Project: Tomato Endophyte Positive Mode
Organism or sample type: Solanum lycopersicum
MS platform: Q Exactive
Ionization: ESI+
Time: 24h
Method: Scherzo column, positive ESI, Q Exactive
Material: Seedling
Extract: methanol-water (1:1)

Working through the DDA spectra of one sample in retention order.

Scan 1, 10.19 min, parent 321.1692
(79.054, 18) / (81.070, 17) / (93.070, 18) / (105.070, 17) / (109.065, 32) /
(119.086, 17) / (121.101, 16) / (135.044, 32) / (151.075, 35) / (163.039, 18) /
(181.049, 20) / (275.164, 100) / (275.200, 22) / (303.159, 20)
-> Ion formula C18H25O5+; adduct and structure open.
Annotated peaks: 79.054 C6H7+; 81.070 C6H9+; 93.070 C7H9+; 105.070 C8H9+; 109.065 C7H9O+; 119.086 C9H11+; 121.101 C9H13+; 135.044 C8H7O2+; 151.075 C9H11O2+; 163.039 C9H7O3+; 181.049 C9H9O4+; 275.164 C17H23O3+; 303.159 C18H23O4+

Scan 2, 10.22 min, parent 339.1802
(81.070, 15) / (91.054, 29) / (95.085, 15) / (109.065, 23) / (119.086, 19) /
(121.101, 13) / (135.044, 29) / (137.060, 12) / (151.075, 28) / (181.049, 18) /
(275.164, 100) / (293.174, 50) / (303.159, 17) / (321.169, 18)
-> Ion formula C18H27O6+; adduct and structure open.
Annotated peaks: 81.070 C6H9+; 91.054 C7H7+; 95.085 C7H11+; 109.065 C7H9O+; 119.086 C9H11+; 121.101 C9H13+; 135.044 C8H7O2+; 137.060 C8H9O2+; 151.075 C9H11O2+; 181.049 C9H9O4+; 275.164 C17H23O3+; 293.174 C17H25O4+; 303.159 C18H23O4+; 321.169 C18H25O5+

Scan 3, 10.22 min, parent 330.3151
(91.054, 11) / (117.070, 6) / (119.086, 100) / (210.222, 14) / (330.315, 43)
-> Ion formula C23H40N+; adduct and structure open.
Annotated peaks: 91.054 C7H7+; 117.070 C9H9+; 119.086 C9H11+; 210.222 C14H28N+; 330.315 C23H40N+ precursor

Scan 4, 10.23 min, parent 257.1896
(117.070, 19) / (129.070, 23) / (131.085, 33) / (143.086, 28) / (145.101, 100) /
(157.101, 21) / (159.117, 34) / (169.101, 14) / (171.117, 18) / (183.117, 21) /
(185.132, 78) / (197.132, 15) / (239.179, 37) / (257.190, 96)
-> Ion formula C18H25O+; adduct and structure open.
Annotated peaks: 117.070 C9H9+; 129.070 C10H9+; 131.085 C10H11+; 143.086 C11H11+; 145.101 C11H13+; 157.101 C12H13+; 159.117 C12H15+; 169.101 C13H13+; 171.117 C13H15+; 183.117 C14H15+; 185.132 C14H17+; 197.132 C15H17+; 239.179 C18H23+; 257.190 C18H25O+ precursor

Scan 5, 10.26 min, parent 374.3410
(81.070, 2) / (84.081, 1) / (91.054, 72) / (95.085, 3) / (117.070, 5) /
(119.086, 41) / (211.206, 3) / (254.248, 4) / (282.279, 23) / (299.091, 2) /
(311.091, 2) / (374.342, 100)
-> Ion formula C25H44NO+; adduct and structure open.
Annotated peaks: 91.054 C7H7+; 117.070 C9H9+; 119.086 C9H11+; 254.248 C16H32NO+; 282.279 C18H36NO+; 374.342 C25H44NO+ precursor

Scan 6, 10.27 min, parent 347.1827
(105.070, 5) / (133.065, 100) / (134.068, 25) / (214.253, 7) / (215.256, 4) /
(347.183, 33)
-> Ion formula C18H28NaO5+; adduct and structure open. This ion alone may not settle the call.
Annotated peaks: 105.070 C8H9+; 133.065 C9H9O+; 347.183 C18H28NaO5+ precursor

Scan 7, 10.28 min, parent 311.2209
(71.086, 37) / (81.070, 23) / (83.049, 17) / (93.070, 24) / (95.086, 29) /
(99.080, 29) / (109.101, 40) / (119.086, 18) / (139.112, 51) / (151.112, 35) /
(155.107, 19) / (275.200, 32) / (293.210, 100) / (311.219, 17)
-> Ion formula C18H31O4+; adduct and structure open.
Annotated peaks: 71.086 C5H11+; 81.070 C6H9+; 83.049 C5H7O+; 93.070 C7H9+; 95.086 C7H11+; 99.080 C6H11O+; 109.101 C8H13+; 119.086 C9H11+; 139.112 C9H15O+; 151.112 C10H15O+; 155.107 C9H15O2+; 275.200 C18H27O2+; 293.210 C18H29O3+; 311.219 C18H31O4+ precursor

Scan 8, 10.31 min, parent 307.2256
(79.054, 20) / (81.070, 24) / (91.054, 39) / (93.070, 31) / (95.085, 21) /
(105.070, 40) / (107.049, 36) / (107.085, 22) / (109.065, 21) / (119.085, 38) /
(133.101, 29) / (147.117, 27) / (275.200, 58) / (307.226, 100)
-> Level 3: related to the [M+H]+ ion of 8-[3-oxo-2-[(E)-pent-2-enyl]cyclopenten-1-yl]octanoic acid, CCC=CCC1=C(CCCCCCCC(=O)O)CCC1=O, with +CH2 (+14.0157 Da). Formula C19H30O3, [M+H]+. The link is tentative.
Annotated peaks: 79.054 C6H7+; 81.070 C6H9+; 91.054 C7H7+; 93.070 C7H9+; 95.085 C7H11+; 105.070 C8H9+; 107.049 C7H7O+; 107.085 C8H11+; 109.065 C7H9O+; 119.085 C9H11+; 133.101 C10H13+; 147.117 C11H15+; 275.200 C18H27O2+; 307.226 C19H31O3+ precursor

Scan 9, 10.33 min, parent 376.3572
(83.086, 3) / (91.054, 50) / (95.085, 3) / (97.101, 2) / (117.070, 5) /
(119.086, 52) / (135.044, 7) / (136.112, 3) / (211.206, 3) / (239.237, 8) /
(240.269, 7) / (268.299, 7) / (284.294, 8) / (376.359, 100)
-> Ion formula C25H46NO+; adduct and structure open.
Annotated peaks: 83.086 C6H11+; 91.054 C7H7+; 95.085 C7H11+; 97.101 C7H13+; 117.070 C9H9+; 119.086 C9H11+; 136.112 C9H14N+; 211.206 C14H27O+; 239.237 C16H31O+; 240.269 C16H34N+; 268.299 C18H38N+; 284.294 C18H38NO+; 376.359 C25H46NO+ precursor

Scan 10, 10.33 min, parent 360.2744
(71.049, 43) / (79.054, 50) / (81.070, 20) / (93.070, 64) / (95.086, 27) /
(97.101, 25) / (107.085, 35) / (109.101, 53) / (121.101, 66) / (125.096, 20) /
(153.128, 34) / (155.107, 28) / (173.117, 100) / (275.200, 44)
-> C19H38NO5+; most likely C19H34O5 as [M+NH4]+. No structure assigned.
Annotated peaks: 71.049 C4H7O+; 79.054 C6H7+; 81.070 C6H9+; 93.070 C7H9+; 95.086 C7H11+; 97.101 C7H13+; 107.085 C8H11+; 109.101 C8H13+; 121.101 C9H13+; 125.096 C8H13O+; 153.128 C10H17O+; 155.107 C9H15O2+; 173.117 C9H17O3+; 275.200 C18H27O2+

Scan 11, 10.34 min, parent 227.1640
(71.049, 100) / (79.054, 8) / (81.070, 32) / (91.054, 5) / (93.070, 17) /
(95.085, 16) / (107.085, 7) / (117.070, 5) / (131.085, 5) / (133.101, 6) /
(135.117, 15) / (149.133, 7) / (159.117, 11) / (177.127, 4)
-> Ion formula C13H23O3+; adduct and structure open.
Annotated peaks: 71.049 C4H7O+; 79.054 C6H7+; 81.070 C6H9+; 91.054 C7H7+; 93.070 C7H9+; 95.085 C7H11+; 107.085 C8H11+; 117.070 C9H9+; 131.085 C10H11+; 133.101 C10H13+; 135.117 C10H15+; 149.133 C11H17+; 159.117 C12H15+; 177.127 C12H17O+

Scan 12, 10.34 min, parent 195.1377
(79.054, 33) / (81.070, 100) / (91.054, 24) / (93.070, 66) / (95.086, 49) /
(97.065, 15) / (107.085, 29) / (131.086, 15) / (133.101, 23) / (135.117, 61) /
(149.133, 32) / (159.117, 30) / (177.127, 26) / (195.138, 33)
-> Ion formula C12H19O2+; adduct and structure open.
Annotated peaks: 79.054 C6H7+; 81.070 C6H9+; 91.054 C7H7+; 93.070 C7H9+; 95.086 C7H11+; 97.065 C6H9O+; 107.085 C8H11+; 131.086 C10H11+; 133.101 C10H13+; 135.117 C10H15+; 149.133 C11H17+; 159.117 C12H15+; 177.127 C12H17O+; 195.138 C12H19O2+ precursor

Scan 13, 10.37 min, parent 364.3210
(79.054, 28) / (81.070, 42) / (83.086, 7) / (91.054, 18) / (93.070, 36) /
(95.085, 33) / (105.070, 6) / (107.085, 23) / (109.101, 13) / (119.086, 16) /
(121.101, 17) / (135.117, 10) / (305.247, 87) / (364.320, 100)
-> C23H42NO2+; most likely C23H42NO2 as [M]+. No structure assigned. Likely class: Organonitrogen compounds.
Annotated peaks: 79.054 C6H7+; 81.070 C6H9+; 83.086 C6H11+; 91.054 C7H7+; 93.070 C7H9+; 95.085 C7H11+; 105.070 C8H9+; 107.085 C8H11+; 109.101 C8H13+; 119.086 C9H11+; 121.101 C9H13+; 135.117 C10H15+; 305.247 C20H33O2+; 364.320 C23H42NO2+ precursor

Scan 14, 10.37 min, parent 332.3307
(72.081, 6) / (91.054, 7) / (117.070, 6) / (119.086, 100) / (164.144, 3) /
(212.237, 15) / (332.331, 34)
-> Ion formula C23H42N+; adduct and structure open.
Annotated peaks: 72.081 C4H10N+; 91.054 C7H7+; 117.070 C9H9+; 119.086 C9H11+; 212.237 C14H30N+; 332.331 C23H42N+ precursor

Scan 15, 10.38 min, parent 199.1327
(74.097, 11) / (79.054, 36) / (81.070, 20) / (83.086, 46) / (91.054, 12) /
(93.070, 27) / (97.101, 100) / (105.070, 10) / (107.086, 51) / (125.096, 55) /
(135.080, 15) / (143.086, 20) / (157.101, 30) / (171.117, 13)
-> Ion formula C11H19O3+; adduct and structure open.
Annotated peaks: 79.054 C6H7+; 81.070 C6H9+; 83.086 C6H11+; 91.054 C7H7+; 93.070 C7H9+; 97.101 C7H13+; 105.070 C8H9+; 107.086 C8H11+; 125.096 C8H13O+; 135.080 C9H11O+
Structure candidates for C11H20O4 [M+H-H2O]+, most likely first: azelaic acid monoethyl ester, CCOC(=O)CCCCCCCC(=O)O 0.15; not listed 0.85

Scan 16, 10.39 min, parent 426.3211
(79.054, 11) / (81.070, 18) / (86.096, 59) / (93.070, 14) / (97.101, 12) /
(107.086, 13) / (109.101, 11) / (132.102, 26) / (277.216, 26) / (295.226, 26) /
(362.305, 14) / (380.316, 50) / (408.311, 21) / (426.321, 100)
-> C24H44NO5+; most likely C24H43NO5 as [M+H]+. No structure assigned.
Annotated peaks: 79.054 C6H7+; 81.070 C6H9+; 86.096 C5H12N+; 93.070 C7H9+; 97.101 C7H13+; 107.086 C8H11+; 109.101 C8H13+; 132.102 C6H14NO2+; 277.216 C18H29O2+; 295.226 C18H31O3+; 362.305 C23H40NO2+; 380.316 C23H42NO3+; 408.311 C24H42NO4+; 426.321 C24H44NO5+ precursor

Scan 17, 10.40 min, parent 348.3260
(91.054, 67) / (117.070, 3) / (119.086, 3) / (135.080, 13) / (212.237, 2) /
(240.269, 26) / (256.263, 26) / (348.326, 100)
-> Ion formula C23H42NO+; adduct and structure open.
Annotated peaks: 91.054 C7H7+; 119.086 C9H11+; 135.080 C9H11O+; 240.269 C16H34N+; 256.263 C16H34NO+; 348.326 C23H42NO+ precursor

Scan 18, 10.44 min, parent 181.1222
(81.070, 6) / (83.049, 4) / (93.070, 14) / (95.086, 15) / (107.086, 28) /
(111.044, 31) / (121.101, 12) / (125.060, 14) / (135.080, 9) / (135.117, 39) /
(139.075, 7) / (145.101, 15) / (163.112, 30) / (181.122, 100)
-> C11H17O2+; most likely C11H16O2 as [M+H]+. No structure assigned.
Annotated peaks: 81.070 C6H9+; 83.049 C5H7O+; 93.070 C7H9+; 95.086 C7H11+; 107.086 C8H11+; 111.044 C6H7O2+; 121.101 C9H13+; 125.060 C7H9O2+; 135.080 C9H11O+; 135.117 C10H15+; 139.075 C8H11O2+; 145.101 C11H13+; 163.112 C11H15O+; 181.122 C11H17O2+ precursor

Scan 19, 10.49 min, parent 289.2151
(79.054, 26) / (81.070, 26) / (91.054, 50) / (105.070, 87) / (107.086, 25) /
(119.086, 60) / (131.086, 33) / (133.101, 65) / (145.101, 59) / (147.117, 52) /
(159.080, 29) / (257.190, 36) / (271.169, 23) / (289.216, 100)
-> Ion formula C19H29O2+; adduct and structure open.
Annotated peaks: 79.054 C6H7+; 81.070 C6H9+; 91.054 C7H7+; 105.070 C8H9+; 107.086 C8H11+; 119.086 C9H11+; 131.086 C10H11+; 133.101 C10H13+; 145.101 C11H13+; 147.117 C11H15+; 159.080 C11H11O+; 257.190 C18H25O+; 289.216 C19H29O2+ precursor

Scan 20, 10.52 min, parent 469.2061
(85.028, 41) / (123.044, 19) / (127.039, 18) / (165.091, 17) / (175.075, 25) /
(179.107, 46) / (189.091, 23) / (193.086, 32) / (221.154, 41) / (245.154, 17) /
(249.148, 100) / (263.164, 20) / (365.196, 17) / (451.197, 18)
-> Ion formula C23H33O10+; adduct and structure open.
Annotated peaks: 85.028 C4H5O2+; 123.044 C7H7O2+; 127.039 C6H7O3+; 165.091 C10H13O2+; 175.075 C11H11O2+; 179.107 C11H15O2+; 189.091 C12H13O2+; 193.086 C11H13O3+; 221.154 C14H21O2+; 245.154 C16H21O2+; 249.148 C15H21O3+; 263.164 C16H23O3+; 365.196 C20H29O6+; 451.197 C23H31O9+

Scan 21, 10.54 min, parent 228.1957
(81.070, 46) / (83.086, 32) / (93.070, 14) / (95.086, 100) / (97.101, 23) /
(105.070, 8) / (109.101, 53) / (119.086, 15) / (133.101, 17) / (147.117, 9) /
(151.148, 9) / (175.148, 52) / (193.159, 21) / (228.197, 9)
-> Ion formula C13H26NO2+; adduct and structure open.
Annotated peaks: 81.070 C6H9+; 83.086 C6H11+; 93.070 C7H9+; 95.086 C7H11+; 97.101 C7H13+; 105.070 C8H9+; 109.101 C8H13+; 119.086 C9H11+; 133.101 C10H13+; 147.117 C11H15+; 151.148 C11H19+; 175.148 C13H19+; 193.159 C13H21O+; 228.197 C13H26NO2+ precursor

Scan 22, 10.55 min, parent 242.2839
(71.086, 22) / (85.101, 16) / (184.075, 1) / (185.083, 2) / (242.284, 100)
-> Ion formula C16H36N+; adduct and structure open.
Annotated peaks: 71.086 C5H11+; 85.101 C6H13+; 242.284 C16H36N+ precursor

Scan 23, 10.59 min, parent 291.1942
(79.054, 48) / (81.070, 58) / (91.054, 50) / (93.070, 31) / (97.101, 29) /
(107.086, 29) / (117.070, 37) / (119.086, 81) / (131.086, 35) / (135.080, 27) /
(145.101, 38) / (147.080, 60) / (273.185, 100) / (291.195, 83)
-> Ion formula C18H27O3+; adduct and structure open.
Annotated peaks: 79.054 C6H7+; 81.070 C6H9+; 91.054 C7H7+; 93.070 C7H9+; 97.101 C7H13+; 107.086 C8H11+; 117.070 C9H9+; 119.086 C9H11+; 131.086 C10H11+; 135.080 C9H11O+; 145.101 C11H13+; 147.080 C10H11O+; 273.185 C18H25O2+; 291.195 C18H27O3+ precursor

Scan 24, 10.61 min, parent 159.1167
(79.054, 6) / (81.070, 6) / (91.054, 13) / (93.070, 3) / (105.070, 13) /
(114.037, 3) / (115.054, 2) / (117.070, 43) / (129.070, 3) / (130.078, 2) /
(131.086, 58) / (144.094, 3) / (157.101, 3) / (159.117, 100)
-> Ion formula C12H15+; adduct and structure open.
Annotated peaks: 79.054 C6H7+; 81.070 C6H9+; 91.054 C7H7+; 93.070 C7H9+; 105.070 C8H9+; 117.070 C9H9+; 129.070 C10H9+; 131.086 C10H11+; 159.117 C12H15+ precursor

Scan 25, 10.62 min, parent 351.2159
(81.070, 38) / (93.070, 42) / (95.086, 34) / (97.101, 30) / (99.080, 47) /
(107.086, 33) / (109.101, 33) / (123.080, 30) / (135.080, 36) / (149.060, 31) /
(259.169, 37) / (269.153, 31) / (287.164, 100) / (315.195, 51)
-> Ion formula C20H31O5+; adduct and structure open.
Annotated peaks: 81.070 C6H9+; 93.070 C7H9+; 95.086 C7H11+; 97.101 C7H13+; 99.080 C6H11O+; 107.086 C8H11+; 109.101 C8H13+; 123.080 C8H11O+; 135.080 C9H11O+; 149.060 C9H9O2+; 259.169 C17H23O2+; 269.153 C18H21O2+; 287.164 C18H23O3+; 315.195 C20H27O3+

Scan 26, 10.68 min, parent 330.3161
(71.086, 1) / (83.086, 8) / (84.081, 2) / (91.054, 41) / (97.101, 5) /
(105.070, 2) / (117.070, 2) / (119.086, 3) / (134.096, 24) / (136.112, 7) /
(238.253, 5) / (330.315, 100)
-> C23H40N+; most likely C23H40N as [M]+. No structure assigned.
Annotated peaks: 83.086 C6H11+; 84.081 C5H10N+; 91.054 C7H7+; 97.101 C7H13+; 105.070 C8H9+; 117.070 C9H9+; 119.086 C9H11+; 134.096 C9H12N+; 136.112 C9H14N+; 238.253 C16H32N+; 330.315 C23H40N+ precursor
Structure candidates for C23H40N [M]+, most likely first: CCCCCCCCCCCC=CC[N+](C)(C)Cc1ccccc1 (in silico) 0.16; not listed 0.84

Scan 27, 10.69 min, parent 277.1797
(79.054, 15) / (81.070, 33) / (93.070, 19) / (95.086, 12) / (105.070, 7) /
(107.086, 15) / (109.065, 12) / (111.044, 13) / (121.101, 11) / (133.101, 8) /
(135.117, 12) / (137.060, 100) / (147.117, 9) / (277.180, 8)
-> Ion formula C17H25O3+; adduct and structure open.
Annotated peaks: 79.054 C6H7+; 81.070 C6H9+; 93.070 C7H9+; 95.086 C7H11+; 105.070 C8H9+; 107.086 C8H11+; 109.065 C7H9O+; 111.044 C6H7O2+; 121.101 C9H13+; 133.101 C10H13+; 135.117 C10H15+; 137.060 C8H9O2+; 147.117 C11H15+; 277.180 C17H25O3+ precursor

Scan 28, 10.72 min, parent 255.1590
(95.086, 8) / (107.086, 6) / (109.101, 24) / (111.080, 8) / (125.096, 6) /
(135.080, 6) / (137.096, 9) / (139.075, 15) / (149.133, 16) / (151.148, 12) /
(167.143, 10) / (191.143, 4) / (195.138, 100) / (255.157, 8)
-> Ion formula C14H23O4+; adduct and structure open.
Annotated peaks: 95.086 C7H11+; 107.086 C8H11+; 109.101 C8H13+; 111.080 C7H11O+; 125.096 C8H13O+; 135.080 C9H11O+; 137.096 C9H13O+; 139.075 C8H11O2+; 149.133 C11H17+; 151.148 C11H19+; 167.143 C11H19O+; 191.143 C13H19O+; 195.138 C12H19O2+; 255.157 C14H23O4+ precursor

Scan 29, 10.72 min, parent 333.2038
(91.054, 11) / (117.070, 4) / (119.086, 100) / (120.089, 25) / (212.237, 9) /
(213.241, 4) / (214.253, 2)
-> C18H30NaO4+; most likely C18H30O4 as [M+Na]+. No structure assigned.
Annotated peaks: 91.054 C7H7+; 119.086 C9H11+

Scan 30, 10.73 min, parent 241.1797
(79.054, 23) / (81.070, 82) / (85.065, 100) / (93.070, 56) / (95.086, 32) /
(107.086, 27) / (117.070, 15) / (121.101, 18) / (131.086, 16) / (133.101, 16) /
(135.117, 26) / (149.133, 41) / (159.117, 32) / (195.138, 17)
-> Ion formula C14H25O3+; adduct and structure open.
Annotated peaks: 79.054 C6H7+; 81.070 C6H9+; 85.065 C5H9O+; 93.070 C7H9+; 95.086 C7H11+; 107.086 C8H11+; 117.070 C9H9+; 121.101 C9H13+; 131.086 C10H11+; 135.117 C10H15+; 149.133 C11H17+; 159.117 C12H15+; 195.138 C12H19O2+

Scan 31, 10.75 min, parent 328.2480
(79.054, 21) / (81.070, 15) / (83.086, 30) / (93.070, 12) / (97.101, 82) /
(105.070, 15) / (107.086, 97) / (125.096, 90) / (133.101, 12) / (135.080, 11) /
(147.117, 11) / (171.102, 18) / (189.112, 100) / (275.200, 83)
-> Ion formula C18H34NO4+; adduct and structure open.
Annotated peaks: 79.054 C6H7+; 81.070 C6H9+; 83.086 C6H11+; 93.070 C7H9+; 97.101 C7H13+; 105.070 C8H9+; 107.086 C8H11+; 125.096 C8H13O+; 133.101 C10H13+; 135.080 C9H11O+; 147.117 C11H15+; 171.102 C9H15O3+; 189.112 C9H17O4+; 275.200 C18H27O2+

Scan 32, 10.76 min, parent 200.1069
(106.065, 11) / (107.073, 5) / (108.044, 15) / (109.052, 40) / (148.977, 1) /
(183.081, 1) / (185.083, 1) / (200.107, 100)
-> C13H14NO+; most likely C13H13NO as [M+H]+. No structure assigned.
Annotated peaks: 106.065 C7H8N+; 107.073 C7H9N+•; 108.044 C6H6NO+; 109.052 C6H7NO+•; 200.107 C13H14NO+ precursor

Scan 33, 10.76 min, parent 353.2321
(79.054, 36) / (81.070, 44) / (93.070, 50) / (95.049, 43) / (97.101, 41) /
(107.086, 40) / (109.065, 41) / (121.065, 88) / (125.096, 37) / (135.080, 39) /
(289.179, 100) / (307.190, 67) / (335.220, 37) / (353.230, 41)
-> Ion formula C20H33O5+; adduct and structure open.
Annotated peaks: 79.054 C6H7+; 81.070 C6H9+; 93.070 C7H9+; 95.049 C6H7O+; 97.101 C7H13+; 107.086 C8H11+; 109.065 C7H9O+; 121.065 C8H9O+; 125.096 C8H13O+; 135.080 C9H11O+; 289.179 C18H25O3+; 307.190 C18H27O4+; 335.220 C20H31O4+; 353.230 C20H33O5+ precursor
